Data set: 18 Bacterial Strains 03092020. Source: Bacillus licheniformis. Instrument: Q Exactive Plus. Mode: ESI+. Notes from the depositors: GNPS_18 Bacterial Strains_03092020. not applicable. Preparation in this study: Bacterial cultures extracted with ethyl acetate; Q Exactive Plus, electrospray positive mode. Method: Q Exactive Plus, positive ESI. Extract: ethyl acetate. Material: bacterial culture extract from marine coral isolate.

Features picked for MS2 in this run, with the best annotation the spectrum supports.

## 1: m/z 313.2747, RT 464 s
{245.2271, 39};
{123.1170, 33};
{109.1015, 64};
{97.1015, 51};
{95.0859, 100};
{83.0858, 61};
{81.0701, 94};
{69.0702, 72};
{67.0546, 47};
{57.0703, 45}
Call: Ion formula C19H37O3+; adduct and structure open. Class: Fatty Acyls.
Peaks:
  245.2271: C18H29+ (CH8O3 lost)
  123.1170: C9H15+
  109.1015: C8H13+
  97.1015: C7H13+
  95.0859: C7H11+
  83.0858: C6H11+
  81.0701: C6H9+
  69.0702: C5H9+
  67.0546: C5H7+
  57.0703: C4H9+

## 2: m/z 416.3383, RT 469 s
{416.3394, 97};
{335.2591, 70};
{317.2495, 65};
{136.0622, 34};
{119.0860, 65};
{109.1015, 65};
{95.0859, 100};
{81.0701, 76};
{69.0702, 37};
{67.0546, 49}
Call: C23H46NO5+; most likely C23H42O5 as [M+NH4]+. No structure assigned.
Peaks:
  416.3394: precursor
  335.2591: C21H35O3+ (C2H11NO2 lost)
  119.0860: C9H11+
  109.1015: C8H13+
  95.0859: C7H11+
  81.0701: C6H9+
  69.0702: C5H9+
  67.0546: C5H7+

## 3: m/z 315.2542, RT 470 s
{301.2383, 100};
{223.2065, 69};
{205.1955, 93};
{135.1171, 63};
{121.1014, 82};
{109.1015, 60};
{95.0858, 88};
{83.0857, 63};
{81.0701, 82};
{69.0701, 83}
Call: C18H35O4+; most likely C18H34O4 as [M+H]+. No structure assigned.
Peaks:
  301.2383: C17H33O4+ (CH2 lost)
  223.2065: C15H27O+ (C3H8O3 lost)
  205.1955: C15H25+
  135.1171: C10H15+
  121.1014: C9H13+
  109.1015: C8H13+
  95.0858: C7H11+
  83.0857: C6H11+
  81.0701: C6H9+
  69.0701: C5H9+

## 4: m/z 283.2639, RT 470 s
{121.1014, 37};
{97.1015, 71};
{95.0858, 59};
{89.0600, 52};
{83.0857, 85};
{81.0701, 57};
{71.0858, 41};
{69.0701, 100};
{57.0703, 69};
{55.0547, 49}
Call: Ion formula C18H35O2+; adduct and structure open.
Peaks:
  121.1014: C9H13+
  97.1015: C7H13+
  95.0858: C7H11+
  83.0857: C6H11+
  81.0701: C6H9+
  71.0858: C5H11+
  69.0701: C5H9+
  57.0703: C4H9+
  55.0547: C4H7+

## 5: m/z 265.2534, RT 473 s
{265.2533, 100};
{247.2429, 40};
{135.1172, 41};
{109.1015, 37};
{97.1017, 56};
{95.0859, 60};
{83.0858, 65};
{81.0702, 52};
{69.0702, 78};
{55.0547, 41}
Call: Ion formula C18H33O+; adduct and structure open. Class: Fatty Acyls.
Peaks:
  265.2533: precursor
  247.2429: C18H31+ (H2O lost)
  135.1172: C10H15+
  109.1015: C8H13+
  97.1017: C7H13+
  95.0859: C7H11+
  83.0858: C6H11+
  81.0702: C6H9+
  69.0702: C5H9+
  55.0547: C4H7+

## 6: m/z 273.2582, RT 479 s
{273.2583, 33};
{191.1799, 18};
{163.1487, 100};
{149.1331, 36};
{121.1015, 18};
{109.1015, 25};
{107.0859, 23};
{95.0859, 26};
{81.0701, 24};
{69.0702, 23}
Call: Ion formula C20H33+; adduct and structure open.
Peaks:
  273.2583: precursor
  191.1799: C14H23+ (C6H10 lost)
  163.1487: C12H19+
  149.1331: C11H17+
  121.1015: C9H13+
  109.1015: C8H13+
  107.0859: C8H11+
  95.0859: C7H11+
  81.0701: C6H9+
  69.0702: C5H9+

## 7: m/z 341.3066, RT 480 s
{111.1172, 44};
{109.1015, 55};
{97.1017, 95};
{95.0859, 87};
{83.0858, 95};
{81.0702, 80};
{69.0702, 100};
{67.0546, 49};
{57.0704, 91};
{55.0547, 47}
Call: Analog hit: FA 22:1 | [M+H]+ | delta +1.9793 | +O -CH2. That gives C21H40O3 ([M+H]+).
Peaks:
  111.1172: C8H15+
  109.1015: C8H13+
  97.1017: C7H13+
  95.0859: C7H11+
  83.0858: C6H11+
  81.0702: C6H9+
  69.0702: C5H9+
  67.0546: C5H7+
  57.0704: C4H9+
  55.0547: C4H7+

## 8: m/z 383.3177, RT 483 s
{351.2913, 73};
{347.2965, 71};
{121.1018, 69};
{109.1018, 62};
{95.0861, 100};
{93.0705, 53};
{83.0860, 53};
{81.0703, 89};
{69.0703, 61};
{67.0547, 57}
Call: Ion formula C23H43O4+; adduct and structure open.
Peaks:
  121.1018: C9H13+
  109.1018: C8H13+
  95.0861: C7H11+
  93.0705: C7H9+
  83.0860: C6H11+
  81.0703: C6H9+
  69.0703: C5H9+
  67.0547: C5H7+
Structure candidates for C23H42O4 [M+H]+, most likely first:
  [(E,2S)-2-hydroxy-4-oxohenicos-12-enyl] acetate, CCCCCCCCC=CCCCCCCCC(=O)CC(O)COC(C)=O, p=10%
  not listed, p=90%

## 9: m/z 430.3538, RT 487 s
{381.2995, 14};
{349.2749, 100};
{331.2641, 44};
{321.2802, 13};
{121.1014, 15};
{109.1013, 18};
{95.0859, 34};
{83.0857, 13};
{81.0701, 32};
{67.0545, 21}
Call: C24H48NO5+; most likely C24H44O5 as [M+NH4]+. No structure assigned.
Peaks:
  381.2995: C23H41O4+ (CH7NO lost)
  349.2749: C22H37O3+ (C2H11NO2 lost)
  331.2641: C22H35O2+ (C2H13NO3 lost)
  121.1014: C9H13+
  109.1013: C8H13+
  95.0859: C7H11+
  83.0857: C6H11+
  81.0701: C6H9+
  67.0545: C5H7+

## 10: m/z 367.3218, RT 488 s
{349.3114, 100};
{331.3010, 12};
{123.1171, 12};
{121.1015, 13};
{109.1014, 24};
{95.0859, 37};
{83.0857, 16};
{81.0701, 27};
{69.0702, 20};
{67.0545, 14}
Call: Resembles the [M+H]+ spectrum of FA 22:1 (m/z 339.3258); the precursor differs by +CO. That gives C23H42O3 ([M+H]+). The scaffold is a hypothesis.
Peaks:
  349.3114: C23H41O2+ (H2O lost)
  123.1171: C9H15+
  121.1015: C9H13+
  109.1014: C8H13+
  95.0859: C7H11+
  83.0857: C6H11+
  81.0701: C6H9+
  69.0702: C5H9+
  67.0545: C5H7+

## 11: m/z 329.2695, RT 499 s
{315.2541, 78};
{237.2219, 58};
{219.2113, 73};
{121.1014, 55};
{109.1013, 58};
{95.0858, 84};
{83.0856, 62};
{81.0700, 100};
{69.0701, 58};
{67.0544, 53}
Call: C19H37O4+; most likely C19H36O4 as [M+H]+. No structure assigned.
Peaks:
  315.2541: C18H35O4+ (CH2 lost)
  237.2219: C16H29O+ (C3H8O3 lost)
  219.2113: C16H27+
  121.1014: C9H13+
  109.1013: C8H13+
  95.0858: C7H11+
  83.0856: C6H11+
  81.0700: C6H9+
  69.0701: C5H9+
  67.0544: C5H7+

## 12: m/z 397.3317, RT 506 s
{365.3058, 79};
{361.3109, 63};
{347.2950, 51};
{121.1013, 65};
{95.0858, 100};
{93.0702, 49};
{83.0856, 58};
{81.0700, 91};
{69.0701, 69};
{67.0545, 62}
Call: Ion formula C24H45O4+; adduct and structure open. Class: Fatty Acyls.
Peaks:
  365.3058: C23H41O3+ (CH4O lost)
  361.3109: C24H41O2+ (2 H2O lost)
  347.2950: C23H39O2+ (CH6O2 lost)
  121.1013: C9H13+
  95.0858: C7H11+
  93.0702: C7H9+
  83.0856: C6H11+
  81.0700: C6H9+
  69.0701: C5H9+
  67.0545: C5H7+

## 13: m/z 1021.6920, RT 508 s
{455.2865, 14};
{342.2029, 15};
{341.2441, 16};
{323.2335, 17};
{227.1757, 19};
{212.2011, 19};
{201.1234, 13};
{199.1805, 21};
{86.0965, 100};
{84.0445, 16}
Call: C52H93N8O12+; most likely C52H92N8O12 as [M+H]+. No structure assigned. Class: Peptidomimetics.
Peaks:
  323.2335: C18H31N2O3+
  227.1757: C12H23N2O2+
  212.2011: C13H26NO+
  201.1234: C9H17N2O3+
  199.1805: C11H23N2O+
  86.0965: C5H12N+
  84.0445: C4H6NO+

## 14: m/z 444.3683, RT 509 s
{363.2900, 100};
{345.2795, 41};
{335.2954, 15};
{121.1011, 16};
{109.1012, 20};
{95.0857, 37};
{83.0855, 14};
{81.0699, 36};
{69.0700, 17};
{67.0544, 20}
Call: Ion formula C25H50NO5+; adduct and structure open. Class: Fatty Acyls.
Peaks:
  363.2900: C23H39O3+ (C2H11NO2 lost)
  345.2795: C23H37O2+ (C2H13NO3 lost)
  335.2954: C22H39O2+
  121.1011: C9H13+
  109.1012: C8H13+
  95.0857: C7H11+
  83.0855: C6H11+
  81.0699: C6H9+
  69.0700: C5H9+
  67.0544: C5H7+

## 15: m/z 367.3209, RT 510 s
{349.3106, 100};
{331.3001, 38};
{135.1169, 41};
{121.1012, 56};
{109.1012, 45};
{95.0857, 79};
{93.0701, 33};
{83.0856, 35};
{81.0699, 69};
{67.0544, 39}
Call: Level 3: related to FA 22:1, with +CO (+27.9949 Da). Ion C23H43O3+, neutral C23H42O3. The formula is firmer than the structure.
Peaks:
  349.3106: C23H41O2+ (H2O lost)
  331.3001: C23H39O+ (2 H2O lost)
  135.1169: C10H15+
  121.1012: C9H13+
  109.1012: C8H13+
  95.0857: C7H11+
  93.0701: C7H9+
  83.0856: C6H11+
  81.0699: C6H9+
  67.0544: C5H7+

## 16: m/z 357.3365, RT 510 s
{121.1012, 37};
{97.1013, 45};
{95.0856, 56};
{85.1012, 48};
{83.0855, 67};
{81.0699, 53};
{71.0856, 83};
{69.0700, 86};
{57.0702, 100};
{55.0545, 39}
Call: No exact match. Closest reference: FA 22:1 ([M+H]+ 339.3258), shifted by +18.0106 (+H2O). Ion formula C22H45O3+. Suggests water added: a hydrated form, or a less dehydrated ion of the same compound. The scaffold is a hypothesis.
Peaks:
  121.1012: C9H13+
  97.1013: C7H13+
  95.0856: C7H11+
  85.1012: C6H13+
  83.0855: C6H11+
  81.0699: C6H9+
  71.0856: C5H11+
  69.0700: C5H9+
  57.0702: C4H9+
  55.0545: C4H7+

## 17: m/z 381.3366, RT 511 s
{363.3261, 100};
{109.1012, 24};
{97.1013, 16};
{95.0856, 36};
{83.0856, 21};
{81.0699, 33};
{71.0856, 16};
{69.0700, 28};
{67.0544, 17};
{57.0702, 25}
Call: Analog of FA 22:1; mass difference +42.0106, +C2H2O. Likely C24H44O3, observed as [M+H]+. The link is tentative.
Peaks:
  363.3261: C24H43O2+ (H2O lost)
  109.1012: C8H13+
  97.1013: C7H13+
  95.0856: C7H11+
  83.0856: C6H11+
  81.0699: C6H9+
  71.0856: C5H11+
  69.0700: C5H9+
  67.0544: C5H7+
  57.0702: C4H9+

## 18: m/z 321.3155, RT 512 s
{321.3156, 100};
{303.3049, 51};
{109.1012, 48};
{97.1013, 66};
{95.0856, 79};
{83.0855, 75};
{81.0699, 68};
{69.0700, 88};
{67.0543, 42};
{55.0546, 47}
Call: Ion formula C22H41O+; adduct and structure open. Class: Fatty Acyls.
Peaks:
  321.3156: precursor
  303.3049: C22H39+ (H2O lost)
  109.1012: C8H13+
  97.1013: C7H13+
  95.0856: C7H11+
  83.0855: C6H11+
  81.0699: C6H9+
  69.0700: C5H9+
  67.0543: C5H7+
  55.0546: C4H7+

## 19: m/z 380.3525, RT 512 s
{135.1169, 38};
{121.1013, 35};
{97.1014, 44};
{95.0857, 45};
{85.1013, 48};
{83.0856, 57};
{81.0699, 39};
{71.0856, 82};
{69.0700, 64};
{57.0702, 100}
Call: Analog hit: FA 22:1 amide | [M+H]+ | delta +42.0106 | +C2H2O. Formula C24H45NO2, [M+H]+. Most simply an acetyl group added, position undetermined. The formula is firmer than the structure.
Peaks:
  135.1169: C10H15+
  121.1013: C9H13+
  97.1014: C7H13+
  95.0857: C7H11+
  85.1013: C6H13+
  83.0856: C6H11+
  81.0699: C6H9+
  71.0856: C5H11+
  69.0700: C5H9+
  57.0702: C4H9+

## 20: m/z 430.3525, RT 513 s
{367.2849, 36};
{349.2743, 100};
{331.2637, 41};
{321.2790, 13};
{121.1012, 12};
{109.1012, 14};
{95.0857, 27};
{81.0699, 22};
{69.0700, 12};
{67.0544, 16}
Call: C24H48NO5+; most likely C24H44O5 as [M+NH4]+. No structure assigned.
Peaks:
  367.2849: C22H39O4+ (C2H9NO lost)
  349.2743: C22H37O3+ (C2H11NO2 lost)
  331.2637: C22H35O2+ (C2H13NO3 lost)
  321.2790: C21H37O2+
  121.1012: C9H13+
  109.1012: C8H13+
  95.0857: C7H11+
  81.0699: C6H9+
  69.0700: C5H9+
  67.0544: C5H7+
Structure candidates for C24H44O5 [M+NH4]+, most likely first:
  CCCCCCCCCCCCCCCCC1(OC)C=CC(CC(=O)OC)OO1, p=17%
  not listed, p=83%

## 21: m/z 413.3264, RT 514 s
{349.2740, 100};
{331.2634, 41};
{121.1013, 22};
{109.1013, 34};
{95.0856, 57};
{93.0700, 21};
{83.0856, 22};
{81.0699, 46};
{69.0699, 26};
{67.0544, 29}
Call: C24H45O5+; most likely C24H44O5 as [M+H]+. No structure assigned.
Peaks:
  349.2740: C22H37O3+ (C2H8O2 lost)
  331.2634: C22H35O2+ (C2H10O3 lost)
  121.1013: C9H13+
  109.1013: C8H13+
  95.0856: C7H11+
  93.0700: C7H9+
  83.0856: C6H11+
  81.0699: C6H9+
  69.0699: C5H9+
  67.0544: C5H7+
Structure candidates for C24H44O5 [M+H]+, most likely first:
  CCCCCCCCCCCCCCCCC1(OC)C=CC(CC(=O)OC)OO1, p=28%
  not listed, p=72%

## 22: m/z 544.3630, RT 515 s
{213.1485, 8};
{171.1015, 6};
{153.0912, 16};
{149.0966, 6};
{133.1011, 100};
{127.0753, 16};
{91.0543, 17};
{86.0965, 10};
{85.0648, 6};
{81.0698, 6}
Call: Tentative composition C32H50NO6+.
Peaks:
  213.1485: C12H21O3+
  171.1015: C9H15O3+
  153.0912: C9H13O2+
  149.0966: C10H13O+
  133.1011: C10H13+
  127.0753: C7H11O2+
  91.0543: C7H7+
  85.0648: C5H9O+
  81.0698: C6H9+

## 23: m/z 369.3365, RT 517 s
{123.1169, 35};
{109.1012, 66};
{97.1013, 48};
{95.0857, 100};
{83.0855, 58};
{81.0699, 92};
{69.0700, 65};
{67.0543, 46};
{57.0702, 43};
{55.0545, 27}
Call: Ion formula C23H45O3+; adduct and structure open.
Peaks:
  123.1169: C9H15+
  109.1012: C8H13+
  97.1013: C7H13+
  95.0857: C7H11+
  83.0855: C6H11+
  81.0699: C6H9+
  69.0700: C5H9+
  67.0543: C5H7+
  57.0702: C4H9+
  55.0545: C4H7+

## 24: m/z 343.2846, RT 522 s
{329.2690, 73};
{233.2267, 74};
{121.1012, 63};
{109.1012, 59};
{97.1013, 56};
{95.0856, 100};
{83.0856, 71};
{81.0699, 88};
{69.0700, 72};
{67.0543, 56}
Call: Level 3: related to MG 18:1, with -CH2 (-14.0157 Da). Ion C20H39O4+, neutral C20H38O4. Most simply one CH2 fewer (demethylated form or lower homolog), position undetermined. The link is tentative.
Peaks:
  233.2267: C17H29+
  121.1012: C9H13+
  109.1012: C8H13+
  97.1013: C7H13+
  95.0856: C7H11+
  83.0856: C6H11+
  81.0699: C6H9+
  69.0700: C5H9+
  67.0543: C5H7+

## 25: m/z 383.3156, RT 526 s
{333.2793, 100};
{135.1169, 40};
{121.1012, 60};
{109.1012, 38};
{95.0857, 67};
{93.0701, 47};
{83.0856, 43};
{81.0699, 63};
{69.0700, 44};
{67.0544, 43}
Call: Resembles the [M+H-H2O]+ spectrum of FA 18:1;O methyl ester (m/z 295.2632); the precursor differs by +C4H8O2. Ion formula C23H43O4+. Treat the relationship as a lead only.
Peaks:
  333.2793: C22H37O2+ (CH6O2 lost)
  135.1169: C10H15+
  121.1012: C9H13+
  109.1012: C8H13+
  95.0857: C7H11+
  93.0701: C7H9+
  83.0856: C6H11+
  81.0699: C6H9+
  69.0700: C5H9+
  67.0544: C5H7+

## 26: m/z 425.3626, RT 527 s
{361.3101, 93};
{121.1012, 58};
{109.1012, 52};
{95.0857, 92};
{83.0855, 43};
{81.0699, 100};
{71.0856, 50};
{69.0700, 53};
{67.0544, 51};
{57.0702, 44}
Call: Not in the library, but it fragments like MG 24:1 offset by -16.0313 = -CH4. Ion C26H49O4+, neutral C26H48O4. Treat the relationship as a lead only.
Peaks:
  121.1012: C9H13+
  109.1012: C8H13+
  95.0857: C7H11+
  83.0855: C6H11+
  81.0699: C6H9+
  71.0856: C5H11+
  69.0700: C5H9+
  67.0544: C5H7+
  57.0702: C4H9+

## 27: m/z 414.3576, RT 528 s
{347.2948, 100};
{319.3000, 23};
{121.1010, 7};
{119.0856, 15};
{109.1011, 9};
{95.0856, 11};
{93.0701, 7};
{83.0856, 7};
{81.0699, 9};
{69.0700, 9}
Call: Ion formula C24H48NO4+; adduct and structure open.
Peaks:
  347.2948: C23H39O2+ (CH9NO2 lost)
  319.3000: C22H39O+ (C2H9NO3 lost)
  121.1010: C9H13+
  119.0856: C9H11+
  109.1011: C8H13+
  95.0856: C7H11+
  93.0701: C7H9+
  83.0856: C6H11+
  81.0699: C6H9+
  69.0700: C5H9+

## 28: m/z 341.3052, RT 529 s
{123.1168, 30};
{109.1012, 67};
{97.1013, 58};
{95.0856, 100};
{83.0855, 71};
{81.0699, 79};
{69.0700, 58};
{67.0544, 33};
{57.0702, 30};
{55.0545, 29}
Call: Ion formula C21H41O3+; adduct and structure open.
Peaks:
  123.1168: C9H15+
  109.1012: C8H13+
  97.1013: C7H13+
  95.0856: C7H11+
  83.0855: C6H11+
  81.0699: C6H9+
  69.0700: C5H9+
  67.0544: C5H7+
  57.0702: C4H9+
  55.0545: C4H7+

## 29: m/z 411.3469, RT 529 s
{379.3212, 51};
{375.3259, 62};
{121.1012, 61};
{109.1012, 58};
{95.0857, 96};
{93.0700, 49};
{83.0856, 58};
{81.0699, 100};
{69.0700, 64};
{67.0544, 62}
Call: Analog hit: MG 24:1 | [M+H]+ | delta -30.0470 | -C2H6. That gives C25H46O4 ([M+H]+). The link is tentative.
Peaks:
  121.1012: C9H13+
  109.1012: C8H13+
  95.0857: C7H11+
  93.0700: C7H9+
  83.0856: C6H11+
  81.0699: C6H9+
  69.0700: C5H9+
  67.0544: C5H7+

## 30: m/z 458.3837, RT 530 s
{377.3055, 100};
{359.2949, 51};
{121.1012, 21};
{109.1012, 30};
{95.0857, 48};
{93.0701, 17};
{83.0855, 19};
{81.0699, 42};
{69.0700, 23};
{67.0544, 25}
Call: Ion formula C26H52NO5+; adduct and structure open.
Peaks:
  377.3055: C24H41O3+ (C2H11NO2 lost)
  359.2949: C24H39O2+ (C2H13NO3 lost)
  121.1012: C9H13+
  109.1012: C8H13+
  95.0857: C7H11+
  93.0701: C7H9+
  83.0855: C6H11+
  81.0699: C6H9+
  69.0700: C5H9+
  67.0544: C5H7+
